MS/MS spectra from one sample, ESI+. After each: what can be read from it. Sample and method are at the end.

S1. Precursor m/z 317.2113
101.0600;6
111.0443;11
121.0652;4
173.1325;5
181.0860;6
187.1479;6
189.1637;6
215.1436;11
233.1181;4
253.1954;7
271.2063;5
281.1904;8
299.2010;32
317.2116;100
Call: Composition C20H29O3+; not identified further. It comes off at 4.0 min.
Peak formulas, by exact mass: 317.2116 C20H29O3+ precursor; 299.2010 C20H27O2+ (H2O lost); 281.1904 C20H25O+ (2 H2O lost); 271.2063 C19H27O+ (CH2O2 lost); 253.1954 C19H25+ (CH2O2 + H2O lost); 233.1181 C14H17O3+ (C6H12 lost); 215.1436 C15H19O+ (C5H10O2 lost); 189.1637 C14H21+ (C6H8O3 lost); 187.1479 C14H19+ (C6H10O3 lost); 181.0860 C10H13O3+ (C10H16 lost); 173.1325 C13H17+ (C7H12O3 lost); 121.0652 C8H9O+ (C12H20O2 lost); 111.0443 C6H7O2+; 101.0600 C5H9O2+

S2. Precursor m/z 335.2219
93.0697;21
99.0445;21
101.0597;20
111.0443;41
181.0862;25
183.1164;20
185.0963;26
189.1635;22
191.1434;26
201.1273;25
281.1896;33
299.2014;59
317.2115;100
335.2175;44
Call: Composition C20H31O4+; not identified further. It comes off at 4.0 min.
Peak formulas, by exact mass: 317.2115 C20H29O3+ (H2O lost); 299.2014 C20H27O2+ (2 H2O lost); 281.1896 C20H25O+ (3 H2O lost); 201.1273 C14H17O+ (C6H14O3 lost); 191.1434 C13H19O+ (C7H12O3 lost); 189.1635 C14H21+ (C6H10O4 lost); 183.1164 C14H15+ (C6H16O4 lost); 181.0862 C10H13O3+ (C10H18O lost); 111.0443 C6H7O2+; 101.0597 C5H9O2+; 99.0445 C5H7O2+; 93.0697 C7H9+

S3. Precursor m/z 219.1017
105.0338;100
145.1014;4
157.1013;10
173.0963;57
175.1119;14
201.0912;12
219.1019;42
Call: Composition C13H15O3+; not identified further. It comes off at 6.2 min.
Peak formulas, by exact mass: 219.1019 C13H15O3+ precursor; 201.0912 C13H13O2+ (H2O lost); 175.1119 C12H15O+ (CO2 lost); 173.0963 C12H13O+ (CH2O2 lost); 157.1013 C12H13+ (CH2O3 lost); 105.0338 C7H5O+ (C6H10O2 lost)

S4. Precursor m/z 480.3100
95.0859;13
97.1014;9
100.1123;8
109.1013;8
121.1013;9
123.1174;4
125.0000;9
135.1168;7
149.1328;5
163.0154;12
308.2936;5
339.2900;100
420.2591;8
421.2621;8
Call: Fragments are those of a lysophosphatidylethanolamine. Mass fits LPE 18:1, C23H46NO7P, as [M+H]+. Double-bond position and branching are not determined. It comes off at 18.2 min.
Peak formulas, by exact mass: 339.2900 C21H39O3+ (C2H8NO4P lost); 163.0154 C5H8O4P+; 149.1328 C11H17+; 135.1168 C10H15+; 123.1174 C9H15+; 121.1013 C9H13+; 109.1013 C8H13+; 100.1123 C6H14N+; 97.1014 C7H13+; 95.0859 C7H11+

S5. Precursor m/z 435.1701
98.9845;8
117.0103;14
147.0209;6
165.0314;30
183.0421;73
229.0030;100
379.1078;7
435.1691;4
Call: C19H33O7P2+; most likely C19H32O7P2 as [M+H]+. No structure assigned. Likely class: Benzene and substituted derivatives. It comes off at 18.3 min.
Structure candidates for C19H32O7P2 [M+H]+, most likely first: CC(C)(C)c1ccc(OP2OCC(CO)(COP(O)O)CO2)c(C(C)(C)C)c1 (in silico) (0.20); something else (0.80)
Peak formulas, by exact mass: 435.1691 C19H33O7P2+ precursor; 379.1078 C15H25O7P2+ (C4H8 lost); 229.0030 C5H11O6P2+; 165.0314 C5H10O4P+; 147.0209 C5H8O3P+; 98.9845 H4O4P+

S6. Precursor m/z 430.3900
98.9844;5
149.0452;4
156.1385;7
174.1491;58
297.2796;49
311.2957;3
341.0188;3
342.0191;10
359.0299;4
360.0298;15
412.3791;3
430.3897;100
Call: C25H52NO4+; most likely C25H51NO4 as [M+H]+. No structure assigned. Likely class: Fatty Acyls. It comes off at 31.2 min.
Structure candidates for C25H51NO4 [M+H]+, most likely first: CCCCCCCCCCCCCCCC(=O)OC(C)CN(CC(C)O)CC(C)O (in silico) (0.17); something else (0.83)
Peak formulas, by exact mass: 430.3897 C25H52NO4+ precursor; 412.3791 C25H50NO3+ (H2O lost); 311.2957 C20H39O2+ (C5H13NO2 lost); 297.2796 C19H37O2+ (C6H15NO2 lost); 174.1491 C9H20NO2+; 156.1385 C9H18NO+

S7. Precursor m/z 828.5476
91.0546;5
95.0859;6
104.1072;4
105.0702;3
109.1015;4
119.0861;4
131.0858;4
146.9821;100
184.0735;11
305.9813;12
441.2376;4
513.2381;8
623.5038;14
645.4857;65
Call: Lipid PC 38:6 (C46H80NO8P, [M+Na]+); chains and positions are not fixed. It comes off at 51.4 min.
Peak formulas, by exact mass: 513.2381 C27H39NaO6P+; 146.9821 C2H5NaO4P+; 104.1072 C5H14NO+; 95.0859 C7H11+; 91.0546 C7H7+

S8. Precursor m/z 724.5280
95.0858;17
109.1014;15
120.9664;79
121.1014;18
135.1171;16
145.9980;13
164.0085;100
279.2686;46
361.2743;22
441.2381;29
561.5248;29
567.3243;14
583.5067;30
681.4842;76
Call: Composition C39H76NNaO7P+; not identified further. Likely class: Glycerophospholipids. It comes off at 57.3 min.
Peak formulas, by exact mass: 681.4842 C37H71NaO7P+ (C2H5N lost); 583.5067 C37H68NaO3+ (C2H8NO4P lost); 441.2381 C21H39NaO6P+; 361.2743 C23H37O3+; 279.2686 C19H35O+; 164.0085 C2H8NNaO4P+; 145.9980 C2H6NNaO3P+; 135.1171 C10H15+; 121.1014 C9H13+; 109.1014 C8H13+; 95.0858 C7H11+

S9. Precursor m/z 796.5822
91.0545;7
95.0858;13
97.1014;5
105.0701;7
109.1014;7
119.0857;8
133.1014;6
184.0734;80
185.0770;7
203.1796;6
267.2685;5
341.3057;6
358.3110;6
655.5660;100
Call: Composition C45H83NO8P+; not identified further. Likely class: Glycerophospholipids. It comes off at 57.8 min.
Peak formulas, by exact mass: 655.5660 C43H75O4+ (C2H8NO4P lost); 358.3110 C24H40NO+; 341.3057 C21H41O3+; 267.2685 C18H35O+; 203.1796 C15H23+; 184.0734 C5H15NO4P+; 133.1014 C10H13+; 119.0857 C9H11+; 109.1014 C8H13+; 105.0701 C8H9+; 97.1014 C7H13+; 95.0858 C7H11+; 91.0545 C7H7+

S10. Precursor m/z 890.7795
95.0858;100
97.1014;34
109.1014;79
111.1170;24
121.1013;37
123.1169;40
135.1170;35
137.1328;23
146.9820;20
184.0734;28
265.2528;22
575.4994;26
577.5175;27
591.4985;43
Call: Ion formula probably C55H104NO7+. It comes off at 66.8 min.
Peak formulas, by exact mass: 591.4985 C37H67O5+; 577.5175 C37H69O4+; 265.2528 C18H33O+; 184.0734 C9H12O4+•; 137.1328 C10H17+; 135.1170 C10H15+; 123.1169 C9H15+; 121.1013 C9H13+; 111.1170 C8H15+; 109.1014 C8H13+; 97.1014 C7H13+; 95.0858 C7H11+

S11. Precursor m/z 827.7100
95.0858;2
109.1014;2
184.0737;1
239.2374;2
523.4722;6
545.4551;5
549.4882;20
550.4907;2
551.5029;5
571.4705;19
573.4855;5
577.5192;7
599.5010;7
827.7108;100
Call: C51H96NaO6+; most likely C51H96O6 as [M+Na]+. No structure assigned. Likely class: Glycerolipids. It comes off at 70.1 min.
Peak formulas, by exact mass: 827.7108 C51H96NaO6+ precursor; 599.5010 C37H68NaO4+; 573.4855 C35H66NaO4+; 571.4705 C35H64NaO4+; 239.2374 C16H31O+; 109.1014 C8H13+; 95.0858 C7H11+

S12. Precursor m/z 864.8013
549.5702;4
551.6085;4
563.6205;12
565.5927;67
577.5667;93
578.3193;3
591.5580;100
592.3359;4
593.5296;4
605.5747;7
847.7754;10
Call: Composition C54H106NO6+; not identified further. Likely class: Glycerolipids. It comes off at 71.2 min.
Peak formulas, by exact mass: 847.7754 C54H103O6+ (NH3 lost); 565.5927 C38H77O2+

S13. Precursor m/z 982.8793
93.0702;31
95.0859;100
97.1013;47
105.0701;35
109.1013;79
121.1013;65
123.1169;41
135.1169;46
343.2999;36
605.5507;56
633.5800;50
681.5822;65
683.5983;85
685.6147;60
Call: triacylglycerol; TG 60:5; C63H112O6; [M+NH4]+. It comes off at 72.1 min.
Peak formulas, by exact mass: 685.6147 C45H81O4+; 683.5983 C45H79O4+; 681.5822 C45H77O4+; 633.5800 C41H77O4+; 605.5507 C39H73O4+; 343.2999 C24H39O+; 135.1169 C10H15+; 123.1169 C9H15+; 121.1013 C9H13+; 109.1013 C8H13+; 105.0701 C8H9+; 97.1013 C7H13+; 95.0859 C7H11+; 93.0702 C7H9+

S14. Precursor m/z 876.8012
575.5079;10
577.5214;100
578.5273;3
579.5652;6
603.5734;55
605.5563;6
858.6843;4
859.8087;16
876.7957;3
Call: Ion formula probably C55H106NO6+. It comes off at 77.0 min.
Peak formulas, by exact mass: 876.7957 C55H106NO6+ precursor; 603.5734 C40H75O3+; 577.5214 C37H69O4+

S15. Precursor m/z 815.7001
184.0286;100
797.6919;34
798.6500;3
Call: Composition C47H96N2O6P+; not identified further. It comes off at 78.0 min.
Peak formulas, by exact mass: 797.6919 C47H94N2O5P+ (H2O lost); 184.0286 C8H9O3P+•

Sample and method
Source: Mus musculus
Acquired on: LTQ Orbitrap Velos
Sample metadata: time: 2 days; method: lipidomics LC-MS/MS positive mode, LTQ Orbitrap Velos; material: lung; treatment: mock infection (PBS)
Data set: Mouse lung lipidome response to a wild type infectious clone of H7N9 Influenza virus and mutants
